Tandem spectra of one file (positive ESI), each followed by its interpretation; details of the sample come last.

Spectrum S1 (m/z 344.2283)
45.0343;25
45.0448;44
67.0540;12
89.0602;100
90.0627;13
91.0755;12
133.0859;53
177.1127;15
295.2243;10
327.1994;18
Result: C14H30O8, seen as [M+NH4]+; assigned to heptaethylene glycol, OCCOCCOCCOCCOCCOCCOCCO. Likely class: Organooxygen compounds. Eluted at 108.5 min.
Chance of each structure for C14H30O8 [M+NH4]+: heptaethylene glycol, OCCOCCOCCOCCOCCOCCOCCO (0.92); not listed (0.08)
Peaks: 45.0343: C2H5O+; 67.0540: C5H7+; 89.0602: C4H9O2+ (*CCOCCO); 91.0755: C4H11O2+ (*CCOCCO); 133.0859: C6H13O3+ (*CCOCCOCCO); 177.1127: C8H17O4+ (*CCOCCOCCOCCO); 327.1994: C14H31O8+

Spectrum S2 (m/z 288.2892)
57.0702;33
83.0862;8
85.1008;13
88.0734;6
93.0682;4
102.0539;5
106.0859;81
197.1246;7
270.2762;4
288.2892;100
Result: The ion is C17H38NO2+. Eluted at 108.9 min.
Peaks: 57.0702: C4H9+; 83.0862: C6H11+; 85.1008: C6H13+; 288.2892: precursor

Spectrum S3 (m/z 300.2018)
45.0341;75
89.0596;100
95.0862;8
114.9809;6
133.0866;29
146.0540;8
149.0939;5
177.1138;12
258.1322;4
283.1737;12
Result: C12H26O7, seen as [M+NH4]+; assigned to Hexaethylene glycol, OCCOCCOCCOCCOCCOCCO. Eluted at 112.7 min.
Chance of each structure for C12H26O7 [M+NH4]+: Hexaethylene glycol, OCCOCCOCCOCCOCCOCCO (0.90); not listed (0.10)
Peaks: 45.0341: C2H5O+; 89.0596: C4H9O2+ (*CCOCCO); 95.0862: C7H11+; 133.0866: C6H13O3+ (*CCOCCOCCO); 283.1737: C12H27O7+

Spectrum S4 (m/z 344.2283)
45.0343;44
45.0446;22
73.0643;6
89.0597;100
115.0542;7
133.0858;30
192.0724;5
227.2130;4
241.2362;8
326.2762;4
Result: C14H30O8, seen as [M+NH4]+; assigned to heptaethylene glycol, OCCOCCOCCOCCOCCOCCOCCO. Likely class: Organooxygen compounds. Eluted at 113.7 min.
Chance of each structure for C14H30O8 [M+NH4]+: heptaethylene glycol, OCCOCCOCCOCCOCCOCCOCCO (0.95); not listed (0.05)
Peaks: 45.0343: C2H5O+; 73.0643: C4H9O+; 89.0597: C4H9O2+ (*CCOCCO); 115.0542: C9H7+; 133.0858: C6H13O3+ (*CCOCCOCCO)

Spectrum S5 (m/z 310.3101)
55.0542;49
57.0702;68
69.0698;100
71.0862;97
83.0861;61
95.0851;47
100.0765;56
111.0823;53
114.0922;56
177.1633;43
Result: The ion is C20H40NO+. Eluted at 114.2 min.
Peaks: 55.0542: C4H7+; 57.0702: C4H9+; 69.0698: C5H9+; 71.0862: C5H11+; 83.0861: C6H11+; 95.0851: C7H11+; 100.0765: C5H10NO+; 114.0922: C6H12NO+

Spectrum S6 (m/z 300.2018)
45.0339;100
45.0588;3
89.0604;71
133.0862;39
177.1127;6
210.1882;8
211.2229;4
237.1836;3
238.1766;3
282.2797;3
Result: C12H26O7, seen as [M+NH4]+; assigned to Hexaethylene glycol, OCCOCCOCCOCCOCCOCCO. Eluted at 118.3 min.
Chance of each structure for C12H26O7 [M+NH4]+: Hexaethylene glycol, OCCOCCOCCOCCOCCOCCO (0.90); not listed (0.10)
Peaks: 45.0339: C2H5O+; 89.0604: C4H9O2+ (*CCOCCO); 133.0862: C6H13O3+ (*CCOCCOCCO)

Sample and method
Source: Homo sapiens
Mass spectrometer: 6545 Q-TOF LC/MS
Study design: The study tests how chromatographic conditions affect compound identification in untargeted metabolomics of human samples. HILIC and reversed-phase LC were compared while varying injection volume, sample dilution, gradient length and iterative acquisition.
Dose: 12 uL injection
Project: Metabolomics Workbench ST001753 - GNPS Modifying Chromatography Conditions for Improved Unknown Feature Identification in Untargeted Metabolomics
